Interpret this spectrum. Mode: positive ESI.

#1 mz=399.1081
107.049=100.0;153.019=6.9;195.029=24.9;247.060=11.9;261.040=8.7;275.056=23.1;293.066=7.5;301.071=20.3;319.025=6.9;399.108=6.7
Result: The ion is C21H19O8+. Likely class: Linear 1,3-diarylpropanoids. Retention 7.7 min.

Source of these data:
Organism or sample type: Slackia isoflavoniconvertens
Acquired on: Q Exactive
Preparation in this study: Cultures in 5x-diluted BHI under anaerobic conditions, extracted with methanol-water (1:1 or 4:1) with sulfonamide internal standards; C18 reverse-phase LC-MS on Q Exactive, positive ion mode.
Setting: anaerobic culture
Method: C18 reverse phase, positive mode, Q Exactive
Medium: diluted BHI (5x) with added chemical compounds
Extract: methanol-water (1:1)
Time: 120 h
Title: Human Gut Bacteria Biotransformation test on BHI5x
